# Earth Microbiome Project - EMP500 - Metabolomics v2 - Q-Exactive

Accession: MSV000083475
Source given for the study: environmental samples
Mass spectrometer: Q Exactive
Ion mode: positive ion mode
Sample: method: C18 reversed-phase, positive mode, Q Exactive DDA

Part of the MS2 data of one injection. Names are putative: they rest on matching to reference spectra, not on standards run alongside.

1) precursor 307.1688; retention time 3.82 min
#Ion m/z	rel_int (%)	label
86.0965	6
107.0492	100	C7H7O+
121.0648	9	C8H9O+
131.0492	63	C9H7O+
133.0648	38	C9H9O+
147.0804	20	C10H11O+
159.0804	34	C11H11O+
173.0961	56	C12H13O+
187.1117	35	C13H15O+
189.1274	5	C13H17O+
213.1274	22	C15H17O+
307.1690	28	precursor
Identity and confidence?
Composition C21H23O2+; not identified further. (p = 0.98)

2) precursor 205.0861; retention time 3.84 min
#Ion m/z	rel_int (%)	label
115.0542	15	C9H7+
117.0699	45	C9H9+
145.0648	100	C10H9O+
155.0603	13
161.0597	6	C10H9O2+
173.0598	76	C11H9O2+
190.0623	10
205.0859	17	precursor
Best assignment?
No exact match. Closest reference: Sinapyl alcohol, COc1cc(C=CCO)cc(OC)c1O ([M+H-H2O]+ 193.0859), shifted by +12.0000 (+C). That gives C12H13O3+.

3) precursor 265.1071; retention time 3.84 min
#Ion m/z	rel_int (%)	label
73.0287	9	C3H5O2+
89.0600	9	C4H9O2+
117.0699	18	C9H9+
121.1015	7	C9H13+
131.0854	10	C10H11+
145.0648	58	C10H9O+
147.0799	7	C10H11O+
159.0808	10	C11H11O+
159.1171	7	C12H15+
167.0706	10	C9H11O3+
173.0598	100	C11H9O2+
187.0752	11	C12H11O2+
190.0624	34	C11H10O3+•
203.0701	15	C12H11O3+
205.0859	73	C12H13O3+
217.0860	43	C13H13O3+
247.0969	7	C14H15O4+
247.1321	8
Which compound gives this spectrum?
Composition C14H17O5+; not identified further. (p = 1.00)

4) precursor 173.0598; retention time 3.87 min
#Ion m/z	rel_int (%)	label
91.0542	7	C7H7+
103.0543	7	C8H7+
115.0542	76	C9H7+
117.0699	84	C9H9+
131.0855	34
145.0648	100	C10H9O+
145.1012	12
155.0603	32
158.1089	7
161.0597	8
173.0597	80
Which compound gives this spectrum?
Composition C11H9O2+; not identified further. (p = 1.00).
Possible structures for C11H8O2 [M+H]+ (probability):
  Menadione, CC1=CC(=O)c2ccccc2C1=O, p=0.07
  8-methylnaphthalene-1,2-dione, Cc1cccc2c1C(=O)C(=O)C=C2, p=0.05
  6-methylnaphthalene-1,2-dione, Cc1ccc2c(c1)C=CC(=O)C2=O, p=0.03
  not listed, p=0.85

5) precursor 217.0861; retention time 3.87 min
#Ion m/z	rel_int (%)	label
128.0620	3
156.0569	40	C11H8O+•
157.1012	2
159.1168	2
173.0598	2	C11H9O2+
174.0672	2
184.0518	10	C12H8O2+•
199.1478	2
199.2251	2
202.0623	21	C12H10O3+•
217.0860	100	precursor
What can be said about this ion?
Composition C13H13O3+; not identified further. (p = 1.00).
Possible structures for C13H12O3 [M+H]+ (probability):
  COc1ccc2ccccc(=O)c2c1OC (in silico), p=0.14
  not listed, p=0.86

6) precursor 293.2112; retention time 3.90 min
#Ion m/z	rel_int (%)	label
71.0495	50	C4H7O+
93.0699	32	C7H9+
95.0855	29	C7H11+
105.0699	34	C8H9+
107.0855	67	C8H11+
121.1012	36	C9H13+
123.0805	55	C8H11O+
125.0962	65	C8H13O+
127.1117	100	C8H15O+
147.1169	31	C11H15+
149.0961	49	C10H13O+
151.1119	30	C10H15O+
155.1067	61	C9H15O2+
189.1273	48	C13H17O+
193.1589	30	C13H21O+
207.1379	31	C13H19O2+
275.2005	51	C18H27O2+
293.2112	82	precursor
Annotation?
Composition C18H29O3+; not identified further. (p = 1.00)

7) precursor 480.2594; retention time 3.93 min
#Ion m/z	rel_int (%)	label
85.0285	8	C4H5O2+
107.0492	100	C7H7O+
133.0648	7	C9H9O+
147.0804	7	C10H11O+
189.1273	23	C13H17O+
283.1694	36	C19H23O2+
What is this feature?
2-[1,7-bis(4-hydroxyphenyl)heptan-3-yloxy]-6-(hydroxymethyl)oxane-3,4,5-triol, C25H34O8, [M+NH4]+, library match (level 2). SMILES OCC1OC(OC(CCCCc2ccc(O)cc2)CCc2ccc(O)cc2)C(O)C(O)C1O Regioisomers cannot be ruled out by MS2.

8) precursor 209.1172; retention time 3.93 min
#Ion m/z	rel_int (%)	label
69.0338	56	C4H5O+
79.0545	37	C6H7+
81.0701	47	C6H9+
93.0700	72	C7H9+
95.0856	100	C7H11+
107.0856	76	C8H11+
109.0648	48	C7H9O+
121.1012	63	C9H13+
123.0804	45	C8H11O+
125.0598	85	C7H9O2+
135.0804	34	C9H11O+
135.1168	72	C10H15+
145.1012	56	C11H13+
151.1117	55	C10H15O+
163.1118	91	C11H15O+
165.1275	55	C11H17O+
191.1432	37
209.1162	31	precursor
What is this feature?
Composition C12H17O3+; not identified further. (p = 1.00)

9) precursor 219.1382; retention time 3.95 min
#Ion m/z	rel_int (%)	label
81.0700	15	C6H9+
98.9753	13
105.0701	16	C8H9+
117.0699	13	C9H9+
119.0857	19	C9H11+
131.0854	30	C10H11+
133.1008	14	C10H13+
145.1011	100	C11H13+
159.1171	27	C12H15+
160.0518	15
161.0965	23	C11H13O+
163.0753	14	C10H11O2+
173.1325	45	C13H17+
175.0754	38	C11H11O2+
177.1272	23	C12H17O+
189.0908	19	C12H13O2+
201.1272	19	C14H17O+
219.1379	94	precursor
What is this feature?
Composition C14H19O2+; not identified further. (p = 0.99)

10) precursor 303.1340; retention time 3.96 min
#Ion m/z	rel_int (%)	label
86.0967	5	C5H12N+
93.0698	4	C7H9+
95.0855	8	C7H11+
107.0856	6	C8H11+
109.0648	5	C7H9O+
109.1013	5	C8H13+
119.0854	5	C9H11+
121.1012	6	C9H13+
133.1013	5	C10H13+
135.0805	6	C9H11O+
145.1014	5	C11H13+
147.1165	6	C11H15+
229.0970	5	C13H13N2O2+
229.1341	18	C14H17N2O+
243.1141	18
257.1286	100	C15H17N2O2+
285.1233	74	C16H17N2O3+
285.1861	4
What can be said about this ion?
Likely formula C16H18N2O4 ([M+H]+, ion C16H19N2O4+). (p = 0.84).
Possible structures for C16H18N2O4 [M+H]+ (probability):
  C=CC1=C(C)C(=CC2=C(C)C(CCC(=O)O)C(=O)N2)NC1=O, p=0.10
  CCC1=C(C)C(=O)NC1=CC1=NC(=O)C(CCC(=O)O)=C1C (in silico), p=0.07
  not listed, p=0.83

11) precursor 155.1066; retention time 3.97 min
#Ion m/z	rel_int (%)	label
55.0548	24	C4H7+
67.0546	51	C5H7+
71.0495	32	C4H7O+
71.0859	49	C5H11+
81.0701	10	C6H9+
85.0286	33	C4H5O2+
91.0543	9	C7H7+
93.0700	18	C7H9+
95.0492	25	C6H7O+
95.0856	100	C7H11+
99.0441	9	C5H7O2+
99.0805	21	C6H11O+
109.1012	41	C8H13+
113.9637	12
119.0856	12	C9H11+
127.1118	14	C8H15O+
137.0961	10	C9H13O+
140.0468	36
What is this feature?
Composition C9H15O2+; not identified further. (p = 1.00) Possibly an in-source product of 6.

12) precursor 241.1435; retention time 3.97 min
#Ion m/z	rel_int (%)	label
83.0857	25	C6H11+
91.0543	19	C7H7+
93.0700	14	C7H9+
95.0493	27	C6H7O+
107.0855	45	C8H11+
109.0648	20	C7H9O+
109.1012	9	C8H13+
111.0805	100	C7H11O+
125.0962	16	C8H13O+
135.0805	17	C9H11O+
137.0597	12	C8H9O2+
149.0964	10	C10H13O+
153.0910	85	C9H13O2+
155.0707	11	C8H11O3+
165.0910	9	C10H13O2+
183.1017	74	C10H15O3+
195.1015	65	C11H15O3+
199.1323	23	C11H19O3+
Best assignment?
Composition C13H21O4+; not identified further. (p = 1.00)

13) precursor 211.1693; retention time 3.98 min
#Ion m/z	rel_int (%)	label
71.0494	43	C4H7O+
79.0544	8	C6H7+
81.0700	14	C6H9+
93.0699	14	C7H9+
95.0855	17	C7H11+
99.0440	14	C5H7O2+
105.0699	42	C8H9+
107.0855	100	C8H11+
109.0648	10	C7H9O+
109.1012	10	C8H13+
119.0855	16
125.0960	17	C8H13O+
133.1012	20	C10H13+
135.1168	31	C10H15+
153.0910	30	C9H13O2+
175.1481	42	C13H19+
193.1587	21	C13H21O+
203.0955	13
Identity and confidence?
Likely formula C13H22O2 ([M+H]+, ion C13H23O2+). (p = 0.91).
Possible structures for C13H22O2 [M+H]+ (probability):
  CC(=O)CCC=C(C)CCC(=O)C(C)C (in silico), p=0.09
  C=C1CCC(O)C(C)(C)C1CCC(C)=O, p=0.07
  4-(4-hydroxy-2,6,6-trimethylcyclohexen-1-yl)butan-2-one, CC(=O)CCC1=C(C)CC(O)CC1(C)C, p=0.04
  not listed, p=0.80

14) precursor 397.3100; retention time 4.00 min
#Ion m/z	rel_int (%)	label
81.0701	39	C6H9+
93.0700	20	C7H9+
95.0856	40	C7H11+
107.0857	24	C8H11+
109.1013	51	C8H13+
119.0854	20	C9H11+
121.1011	23	C9H13+
133.1010	23	C10H13+
145.1008	22	C11H13+
147.1169	27	C11H15+
157.1014	25	C12H13+
159.1166	37	C12H15+
161.1325	18	C12H17+
211.1480	19	C16H19+
335.2554	16
361.2881	17	C27H37+
379.2998	72	C27H39O+
397.3100	100	precursor
What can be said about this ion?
Composition C27H41O2+; not identified further. Likely class: Steroids and steroid derivatives. (p = 1.00)

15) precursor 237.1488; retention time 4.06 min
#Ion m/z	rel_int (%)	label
81.0700	4	C6H9+
93.0700	4	C7H9+
99.0441	4	C5H7O2+
107.0855	4	C8H11+
109.0648	5	C7H9O+
121.0648	6	C8H9O+
131.0855	4	C10H11+
133.1010	3	C10H13+
135.0804	6	C9H11O+
137.0597	6	C8H9O2+
139.0753	4	C8H11O2+
151.0753	3	C9H11O2+
159.1169	28	C12H15+
163.0754	11	C10H11O2+
177.1275	8	C12H17O+
181.0859	16	C10H13O3+
219.1379	9	C14H19O2+
237.1485	100	precursor
What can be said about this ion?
Likely formula C14H20O3 ([M+H]+, ion C14H21O3+). (p = 0.90)

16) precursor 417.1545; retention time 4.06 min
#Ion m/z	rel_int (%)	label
103.0543	7	C8H7+
107.0492	9	C7H7O+
131.0491	19	C9H7O+
145.0645	5	C10H9O+
148.0515	6
163.0754	16	C10H11O2+
167.0703	79	C9H11O3+
173.0598	16	C11H9O2+
181.0495	70	C9H9O4+
191.0703	100	C11H11O3+
219.1007	4	C13H15O3+
233.0810	10	C13H13O4+
235.0961	5	C13H15O4+
387.1436	6	C21H23O7+
417.1544	11	precursor
Which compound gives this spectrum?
Composition C22H25O8+; not identified further. (p = 0.97)

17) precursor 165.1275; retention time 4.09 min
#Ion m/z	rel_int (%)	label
81.0701	5	C6H9+
93.0699	3	C7H9+
95.0492	65	C6H7O+
95.0856	4	C7H11+
105.0699	5	C8H9+
107.0856	10	C8H11+
109.0648	19	C7H9O+
119.0856	5	C9H11+
120.0807	3
121.1012	4	C9H13+
123.0804	3	C8H11O+
147.1169	14	C11H15+
165.1275	100	precursor
Annotation?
Composition C11H17O+; not identified further. (p = 1.00)

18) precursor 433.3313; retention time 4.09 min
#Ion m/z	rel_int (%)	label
81.0701	89	C6H9+
93.0699	45	C7H9+
95.0856	100	C7H11+
107.0855	62	C8H11+
109.1012	79	C8H13+
119.0857	49	C9H11+
121.1012	59	C9H13+
133.1013	55	C10H13+
135.1167	53	C10H15+
145.1010	58	C11H13+
147.1168	65	C11H15+
159.1166	70	C12H15+
161.1327	67	C12H17+
173.1322	49	C13H17+
379.2995	44	C27H39O+
397.3107	69	C27H41O2+
415.3216	56	C27H43O3+
433.3314	71	precursor
What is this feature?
Composition C27H45O4+; not identified further. Likely class: Steroids and steroid derivatives. (p = 1.00).
Possible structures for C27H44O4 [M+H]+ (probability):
  Calcitetrol, C=C1C(=CC=C2CCCC3(C)C2CCC3C(C)CCC(O)C(C)(C)O)CC(O)CC1O, p=0.14
  not listed, p=0.86

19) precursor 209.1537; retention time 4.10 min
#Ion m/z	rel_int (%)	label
83.0493	55	C5H7O+
93.0700	49	C7H9+
95.0856	62	C7H11+
107.0856	75	C8H11+
121.1012	89	C9H13+
123.0805	57	C8H11O+
125.0598	61	C7H9O2+
133.1011	60	C10H13+
135.0803	62	C9H11O+
135.1167	58	C10H15+
149.0598	44
149.0961	60	C10H13O+
149.1326	49	C11H17+
151.1117	65	C10H15O+
163.1117	51	C11H15O+
173.1326	56	C13H17+
191.1428	100	C13H19O+
209.1530	86	precursor
What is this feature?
Composition C13H21O2+; not identified further. (p = 1.00)

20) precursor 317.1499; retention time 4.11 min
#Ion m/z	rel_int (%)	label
81.0701	7	C6H9+
95.0854	6	C7H11+
107.0853	6	C8H11+
109.0649	7	C7H9O+
109.1011	6	C8H13+
123.0802	6	C8H11O+
133.1013	6	C10H13+
135.0805	5	C9H11O+
137.0595	9	C8H9O2+
189.1272	7	C13H17O+
198.1846	8
229.1336	81	C14H17N2O+
243.1127	6	C14H15N2O2+
257.1283	100	C15H17N2O2+
271.1439	34	C16H19N2O2+
285.1236	19	C16H17N2O3+
299.1386	80	C17H19N2O3+
317.1467	13	precursor
What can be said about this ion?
Ion formula probably C17H21N2O4+. (p = 0.53)

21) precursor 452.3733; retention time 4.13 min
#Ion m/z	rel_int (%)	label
81.0701	8	C6H9+
95.0854	10	C7H11+
105.0699	5	C8H9+
107.0854	6	C8H11+
109.1012	11	C8H13+
119.0856	5	C9H11+
121.1012	5	C9H13+
145.1013	6	C11H13+
147.1166	6	C11H15+
159.1167	11	C12H15+
161.1323	7	C12H17+
173.1319	5	C13H17+
352.2471	6
381.3147	17	C27H41O+
406.0995	6
416.3531	12	C27H46NO2+
434.3629	44	C27H48NO3+
452.3747	100	precursor
Which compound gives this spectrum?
Composition C27H50NO4+; not identified further. (p = 0.99)

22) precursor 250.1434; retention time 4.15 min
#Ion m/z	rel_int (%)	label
86.0965	100	C5H12N+
91.0542	42	C7H7+
120.0806	6	C8H10N+
132.1018	40	C6H14NO2+
204.1381	16	C13H18NO+
Best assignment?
Composition C14H20NO3+; not identified further. Likely class: Carboxylic acids and derivatives. (p = 1.00)

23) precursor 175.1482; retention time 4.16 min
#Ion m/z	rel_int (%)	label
55.0547	3	C4H7+
69.0702	7	C5H9+
81.0700	12	C6H9+
91.0542	6	C7H7+
93.0700	4	C7H9+
95.0856	8	C7H11+
105.0698	19	C8H9+
107.0855	5	C8H11+
119.0855	51	C9H11+
129.0699	2
131.0855	3	C10H11+
133.1011	53	C10H13+
142.0777	2
147.0802	3
147.1167	14	C11H15+
157.1012	6
160.1243	2
175.1480	100	precursor
Annotation?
Composition C13H19+; not identified further. (p = 1.00).
Possible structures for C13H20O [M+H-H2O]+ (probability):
  2,5,5-trimethyl-1,3,6,7-tetrahydronaphthalen-2-ol, CC1(O)CC=C2C(=CCCC2(C)C)C1, p=0.12
  CC1=CC2=CC(O)CC(C)(C)C2CC1 (in silico), p=0.03
  not listed, p=0.85

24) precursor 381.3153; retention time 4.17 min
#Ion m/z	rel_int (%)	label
81.0701	30	C6H9+
93.0699	15	C7H9+
95.0856	26	C7H11+
105.0699	11	C8H9+
107.0855	19	C8H11+
109.1012	32	C8H13+
119.0855	14	C9H11+
121.1012	17	C9H13+
133.1012	16	C10H13+
145.1010	15	C11H13+
147.1166	18	C11H15+
159.1168	25	C12H15+
161.1326	18	C12H17+
173.1322	18	C13H17+
213.1642	15	C16H21+
255.2109	13	C19H27+
363.3049	16	C27H39+
381.3141	100	precursor
Best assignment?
Level 3: related to the [M+H-H2O]+ ion of 24-oxocholesterol (LMST01010133), CC(C)C(=O)CCC(C)C1CCC2C3CC=C4CC(O)CCC4(C)C3CCC12C, with -H2 (-2.0157 Da). That gives C27H41O+. The formula is firmer than the structure. Possibly an in-source product of 21.

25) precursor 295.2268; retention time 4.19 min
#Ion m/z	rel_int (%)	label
67.0546	45	C5H7+
69.0702	41	C5H9+
79.0543	34	C6H7+
81.0701	70	C6H9+
93.0700	65	C7H9+
95.0856	70	C7H11+
107.0855	47	C8H11+
109.1012	41	C8H13+
119.0856	30	C9H11+
121.1012	100	C9H13+
125.0960	31	C8H13O+
127.1117	29	C8H15O+
133.1012	30	C10H13+
135.1168	60	C10H15+
209.1170	65	C12H17O3+
259.2057	30	C18H27O+
277.2163	82	C18H29O2+
295.2268	46	precursor
Best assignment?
Composition C18H31O3+; not identified further. (p = 1.00)

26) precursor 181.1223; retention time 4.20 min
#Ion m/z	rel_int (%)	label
57.0704	12	C4H9+
79.0544	8	C6H7+
81.0700	8	C6H9+
83.0492	15	C5H7O+
93.0700	15	C7H9+
95.0491	10	C6H7O+
97.0648	13	C6H9O+
107.0855	17	C8H11+
121.0649	8	C8H9O+
121.1012	64	C9H13+
123.0803	6	C8H11O+
125.0597	40	C7H9O2+
135.0806	9	C9H11O+
135.1168	20	C10H15+
137.0597	7	C8H9O2+
145.1010	11	C11H13+
163.1117	100	C11H15O+
181.1222	53	precursor
What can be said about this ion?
Composition C11H17O2+; not identified further. (p = 1.00)

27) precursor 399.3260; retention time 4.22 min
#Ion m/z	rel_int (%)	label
81.0700	60	C6H9+
95.0855	51	C7H11+
105.0699	20	C8H9+
107.0856	30	C8H11+
109.1012	58	C8H13+
119.0855	20	C9H11+
121.1012	30	C9H13+
133.1012	23	C10H13+
135.1168	22	C10H15+
145.1010	25	C11H13+
147.1168	33	C11H15+
149.0597	42	C9H9O2+
149.1326	19	C11H17+
159.1169	53	C12H15+
161.1325	46	C12H17+
173.1324	23	C13H17+
381.3151	100	C27H41O+
399.3253	58	precursor
Annotation?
Composition C27H43O2+; not identified further. (p = 1.00)

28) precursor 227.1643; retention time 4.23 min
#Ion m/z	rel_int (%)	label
55.0547	12	C4H7+
67.0546	16	C5H7+
69.0702	15	C5H9+
71.0494	60	C4H7O+
79.0544	13	C6H7+
81.0700	19	C6H9+
83.0856	48	C6H11+
87.0441	14	C4H7O2+
93.0699	17	C7H9+
95.0855	43	C7H11+
97.0648	100	C6H9O+
111.0804	19	C7H11O+
121.1011	12	C9H13+
125.0961	12	C8H13O+
135.1167	18	C10H15+
163.1115	14	C11H15O+
181.1222	68	C11H17O2+
227.1633	66	precursor
Best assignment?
Composition C13H23O3+; not identified further. (p = 0.99)

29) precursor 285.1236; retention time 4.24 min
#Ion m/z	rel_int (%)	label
187.1230	6	C12H15N2+
188.1067	5	C12H14NO+
215.1181	10	C13H15N2O+
243.1128	100	C14H15N2O2+
285.1235	55	precursor
Annotation?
Likely formula C16H16N2O3 ([M+H]+, ion C16H17N2O3+). (p = 0.89)
